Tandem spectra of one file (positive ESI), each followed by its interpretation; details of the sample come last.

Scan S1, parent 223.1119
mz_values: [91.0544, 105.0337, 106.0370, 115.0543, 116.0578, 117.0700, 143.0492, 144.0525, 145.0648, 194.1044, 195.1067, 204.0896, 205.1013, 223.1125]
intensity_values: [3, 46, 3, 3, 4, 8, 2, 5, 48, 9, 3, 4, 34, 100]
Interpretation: Ion C16H15O+, likely [M+H]+ of C16H14O; structure open. Observed at 518 s.
Assigned peaks: 91.0544 = C7H7+; 105.0337 = C7H5O+; 115.0543 = C9H7+; 117.0700 = C9H9+; 143.0492 = C10H7O+; 145.0648 = C10H9O+; 205.1013 = C16H13+; 223.1125 = C16H15O+ (precursor)
Ranked candidates for C16H14O [M+H]+: Dypnone, CC(=CC(=O)c1ccccc1)c1ccccc1 (27%); 2-methyl-1,3-diphenylprop-2-en-1-one, CC(=Cc1ccccc1)C(=O)c1ccccc1 (4%); something else (69%)

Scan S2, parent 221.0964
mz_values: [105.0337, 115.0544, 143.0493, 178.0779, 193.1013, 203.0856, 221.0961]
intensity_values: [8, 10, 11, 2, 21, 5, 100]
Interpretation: The ion is C16H13O+. Observed at 513 s.
Assigned peaks: 105.0337 = C7H5O+; 115.0544 = C9H7+; 143.0493 = C10H7O+; 193.1013 = C15H13+; 203.0856 = C16H11+; 221.0961 = C16H13O+ (precursor)

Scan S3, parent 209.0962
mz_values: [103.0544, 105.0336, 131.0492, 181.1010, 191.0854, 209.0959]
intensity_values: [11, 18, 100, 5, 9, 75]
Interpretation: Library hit: Chalcone; C15H12O; [M+H]+; O=C(C=Cc1ccccc1)c1ccccc1. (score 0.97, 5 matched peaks). Observed at 492 s.
Assigned peaks: 103.0544 = C8H7+ (piece *C=Cc1ccccc1); 105.0336 = C7H5O+ benzoyl; 131.0492 = C9H7O+; 181.1010 = C14H13+; 191.0854 = C15H11+; 209.0959 = C15H13O+ (precursor)

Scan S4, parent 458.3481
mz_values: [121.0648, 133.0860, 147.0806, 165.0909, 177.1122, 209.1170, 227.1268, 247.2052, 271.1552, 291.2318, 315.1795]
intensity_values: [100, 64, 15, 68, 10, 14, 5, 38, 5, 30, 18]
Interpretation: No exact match. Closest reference: MG 18:3 ([M+NH4]+ 370.2952), shifted by +88.0524 (+C4H8O2). 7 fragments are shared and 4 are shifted. So [M+NH4]+ of C25H44O6. The formula is firmer than the structure. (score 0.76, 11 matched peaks). Observed at 928 s.
Assigned peaks: 121.0648 = C8H9O+; 147.0806 = C10H11O+; 165.0909 = C10H13O2+; 209.1170 = C12H17O3+; 227.1268 = C12H19O4+; 247.2052 = C17H27O+; 271.1552 = C14H23O5+; 315.1795 = C16H27O6+

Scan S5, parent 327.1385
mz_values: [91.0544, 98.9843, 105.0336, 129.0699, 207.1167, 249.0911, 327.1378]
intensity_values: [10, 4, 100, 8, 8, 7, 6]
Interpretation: Ion C23H19O2+, likely [M+H]+ of C23H18O2; structure open. Observed at 538 s.
Assigned peaks: 91.0544 = C7H7+; 105.0336 = C7H5O+; 129.0699 = C10H9+; 207.1167 = C16H15+; 249.0911 = C17H13O2+; 327.1378 = C23H19O2+ (precursor)
Ranked candidates for C23H18O2 [M+H]+: (2,5-diphenyl-2,3-dihydrofuran-4-yl)-phenylmethanone, O=C(C1=C(c2ccccc2)OC(c2ccccc2)C1)c1ccccc1 (10%); (2-benzoyl-3-phenylcyclopropyl)-phenylmethanone, O=C(c1ccccc1)C1C(C(=O)c2ccccc2)C1c1ccccc1 (8%); (1-benzoyl-2-phenylcyclopropyl)-phenylmethanone, O=C(c1ccccc1)C1(C(=O)c2ccccc2)CC1c1ccccc1 (5%); something else (77%)

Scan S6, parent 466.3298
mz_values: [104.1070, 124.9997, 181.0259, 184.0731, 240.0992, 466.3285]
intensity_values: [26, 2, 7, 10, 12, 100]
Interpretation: Ion C23H49NO6P+, likely [M+H]+ of C23H48NO6P; structure open. Class: Glycerophospholipids. Observed at 1020 s.
Assigned peaks: 104.1070 = C5H14NO+; 124.9997 = C2H6O4P+; 181.0259 = C5H10O5P+; 184.0731 = C5H15NO4P+; 240.0992 = C8H19NO5P+; 466.3285 = C23H49NO6P+ (precursor)

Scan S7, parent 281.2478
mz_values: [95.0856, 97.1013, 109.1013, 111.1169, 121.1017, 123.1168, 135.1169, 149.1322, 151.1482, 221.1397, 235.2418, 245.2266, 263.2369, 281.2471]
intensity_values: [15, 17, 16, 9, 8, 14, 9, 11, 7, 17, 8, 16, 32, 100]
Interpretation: The ion is C18H33O2+. Observed at 787 s.
Assigned peaks: 95.0856 = C7H11+; 97.1013 = C7H13+; 109.1013 = C8H13+; 111.1169 = C8H15+; 121.1017 = C9H13+; 123.1168 = C9H15+; 135.1169 = C10H15+; 149.1322 = C11H17+; 151.1482 = C11H19+; 235.2418 = C17H31+; 245.2266 = C18H29+; 263.2369 = C18H31O+; 281.2471 = C18H33O2+ (precursor)

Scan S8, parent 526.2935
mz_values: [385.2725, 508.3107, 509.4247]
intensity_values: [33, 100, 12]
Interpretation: Level 3: LPE 22:6 | C27H44NO7P | [M+H]+. Observed at 881 s.

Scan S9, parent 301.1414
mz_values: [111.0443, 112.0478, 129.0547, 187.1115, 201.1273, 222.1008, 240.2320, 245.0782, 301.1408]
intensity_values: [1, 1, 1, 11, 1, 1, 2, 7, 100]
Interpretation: Ion C16H22NaO4+, likely [M+Na]+ of C16H22O4; structure open. Observed at 740 s.
Assigned peaks: 111.0443 = C6H7O2+; 129.0547 = C6H9O3+; 187.1115 = C13H15O+; 201.1273 = C14H17O+; 245.0782 = C12H14NaO4+; 301.1408 = C16H22NaO4+ (precursor)
Ranked candidates for C16H22O4 [M+Na]+: Diisobutyl phthalate, CC(C)COC(=O)c1ccccc1C(=O)OCC(C)C (37%); Dibutyl terephthalate, CCCCOC(=O)c1ccc(C(=O)OCCCC)cc1 (9%); bis(2-methylpropyl) benzene-1,4-dicarboxylate, CC(C)COC(=O)c1ccc(C(=O)OCC(C)C)cc1 (4%); something else (50%)

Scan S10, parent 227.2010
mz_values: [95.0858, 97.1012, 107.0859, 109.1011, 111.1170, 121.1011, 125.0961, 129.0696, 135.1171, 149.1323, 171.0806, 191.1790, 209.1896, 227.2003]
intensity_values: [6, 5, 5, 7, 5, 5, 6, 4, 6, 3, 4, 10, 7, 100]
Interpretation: The ion is C14H27O2+. Observed at 882 s.
Assigned peaks: 95.0858 = C7H11+; 97.1012 = C7H13+; 107.0859 = C8H11+; 109.1011 = C8H13+; 111.1170 = C8H15+; 121.1011 = C9H13+; 125.0961 = C8H13O+; 149.1323 = C11H17+; 191.1790 = C14H23+; 209.1896 = C14H25O+; 227.2003 = C14H27O2+ (precursor)

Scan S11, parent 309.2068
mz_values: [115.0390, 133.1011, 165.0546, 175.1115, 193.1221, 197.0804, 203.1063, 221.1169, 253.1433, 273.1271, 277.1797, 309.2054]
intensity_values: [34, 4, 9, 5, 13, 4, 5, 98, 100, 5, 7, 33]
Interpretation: The ion is C18H29O4+. Observed at 599 s.
Assigned peaks: 115.0390 = C5H7O3+; 133.1011 = C10H13+; 165.0546 = C9H9O3+; 175.1115 = C12H15O+; 193.1221 = C12H17O2+; 197.0804 = C10H13O4+; 221.1169 = C13H17O3+; 253.1433 = C14H21O4+; 277.1797 = C17H25O3+; 309.2054 = C18H29O4+ (precursor)

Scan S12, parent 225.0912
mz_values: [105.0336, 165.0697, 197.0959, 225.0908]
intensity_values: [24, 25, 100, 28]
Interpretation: The ion is C15H13O2+. Observed at 483 s.
Assigned peaks: 105.0336 = C7H5O+; 165.0697 = C13H9+; 197.0959 = C14H13O+; 225.0908 = C15H13O2+ (precursor)

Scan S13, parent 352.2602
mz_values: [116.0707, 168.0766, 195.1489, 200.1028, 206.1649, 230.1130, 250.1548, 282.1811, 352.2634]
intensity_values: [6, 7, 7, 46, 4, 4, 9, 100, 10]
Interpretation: Best ion formula, uncertain: C19H34N3O3+. Observed at 347 s.
Assigned peaks: 116.0707 = C5H10NO2+; 168.0766 = C7H10N3O2+; 195.1489 = C11H19N2O+; 200.1028 = C8H14N3O3+; 206.1649 = C12H20N3+; 250.1548 = C13H20N3O2+; 282.1811 = C14H24N3O3+; 352.2634 = C19H34N3O3+ (precursor)

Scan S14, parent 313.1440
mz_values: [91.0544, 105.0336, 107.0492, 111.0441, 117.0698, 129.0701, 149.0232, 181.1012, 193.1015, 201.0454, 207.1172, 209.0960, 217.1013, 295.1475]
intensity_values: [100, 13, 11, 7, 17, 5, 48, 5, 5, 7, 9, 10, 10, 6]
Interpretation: Ion C19H21O4+, likely [M+H]+ of C19H20O4; structure open. Observed at 688 s.
Assigned peaks: 91.0544 = C7H7+; 105.0336 = C7H5O+; 107.0492 = C7H7O+; 111.0441 = C6H7O2+; 117.0698 = C9H9+; 129.0701 = C10H9+; 149.0232 = C8H5O3+; 181.1012 = C14H13+; 193.1015 = C15H13+; 207.1172 = C16H15+; 209.0960 = C15H13O+; 217.1013 = C17H13+

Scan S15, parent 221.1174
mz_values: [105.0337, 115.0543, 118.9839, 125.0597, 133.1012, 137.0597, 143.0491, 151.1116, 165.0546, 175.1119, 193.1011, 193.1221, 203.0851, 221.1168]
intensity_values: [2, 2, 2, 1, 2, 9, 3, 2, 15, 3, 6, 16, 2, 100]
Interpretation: The ion is C13H17O3+. Observed at 592 s.
Assigned peaks: 105.0337 = C7H5O+; 115.0543 = C9H7+; 125.0597 = C7H9O2+; 133.1012 = C10H13+; 137.0597 = C8H9O2+; 143.0491 = C10H7O+; 151.1116 = C10H15O+; 165.0546 = C9H9O3+; 175.1119 = C12H15O+; 193.1221 = C12H17O2+; 221.1168 = C13H17O3+ (precursor)

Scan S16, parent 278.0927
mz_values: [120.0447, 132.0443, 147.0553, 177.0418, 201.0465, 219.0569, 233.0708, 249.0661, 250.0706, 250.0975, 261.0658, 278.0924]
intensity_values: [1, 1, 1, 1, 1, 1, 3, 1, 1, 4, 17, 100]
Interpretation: The ion is C16H12N3O2+. Observed at 374 s.
Assigned peaks: 120.0447 = C7H6NO+; 132.0443 = C8H6NO+; 147.0553 = C8H7N2O+; 233.0708 = C15H9N2O+; 249.0661 = C15H9N2O2+; 250.0975 = C15H12N3O+; 261.0658 = C16H9N2O2+; 278.0924 = C16H12N3O2+ (precursor)
Ranked candidates for C16H11N3O2 [M+H]+: Sclerotigenin, O=c1c2ccccc2nc2n1-c1ccccc1C(O)=NC2 (17%); something else (83%)

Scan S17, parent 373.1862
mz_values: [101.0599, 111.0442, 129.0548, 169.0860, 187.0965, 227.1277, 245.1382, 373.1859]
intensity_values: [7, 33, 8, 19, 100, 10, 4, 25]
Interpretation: The ion is C18H29O8+. Observed at 376 s.
Assigned peaks: 101.0599 = C5H9O2+; 111.0442 = C6H7O2+; 129.0548 = C6H9O3+; 169.0860 = C9H13O3+; 187.0965 = C9H15O4+; 227.1277 = C12H19O4+; 245.1382 = C12H21O5+; 373.1859 = C18H29O8+ (precursor)

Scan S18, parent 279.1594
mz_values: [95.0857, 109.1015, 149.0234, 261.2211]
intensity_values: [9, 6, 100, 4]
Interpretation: [M+H]+ of C16H22O4. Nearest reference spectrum Dibutyl phthalate, C(C)CCOC(=O)c1ccccc1C(=O)OCCCC; the fit is partial, so an isomer is as likely. Observed at 728 s.
Assigned peaks: 95.0857 = C7H11+; 109.1015 = C8H13+; 149.0234 = C8H5O3+

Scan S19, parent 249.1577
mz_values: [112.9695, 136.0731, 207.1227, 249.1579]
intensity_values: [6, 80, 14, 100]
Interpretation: The ion is C12H22N2NaO2+. Observed at 217 s.
Assigned peaks: 136.0731 = C6H11NNaO+; 249.1579 = C12H22N2NaO2+ (precursor)

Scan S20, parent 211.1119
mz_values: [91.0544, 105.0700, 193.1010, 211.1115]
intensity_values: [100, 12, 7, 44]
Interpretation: Ion C15H15O+, likely [M+H]+ of C15H14O; structure open. Observed at 561 s.
Assigned peaks: 91.0544 = C7H7+; 105.0700 = C8H9+; 193.1010 = C15H13+; 211.1115 = C15H15O+ (precursor)

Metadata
Species: Homo sapiens
MS platform: LTQ Orbitrap Velos
Extract: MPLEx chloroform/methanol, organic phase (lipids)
Strain: Calu-3
Material: cultured lung cells, lipid extract
Treatment: mock infection
Time: 12 h
Method: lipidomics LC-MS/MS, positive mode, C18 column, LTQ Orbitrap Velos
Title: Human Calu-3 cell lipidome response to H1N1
Keywords: omics, lipidomics, H7N9
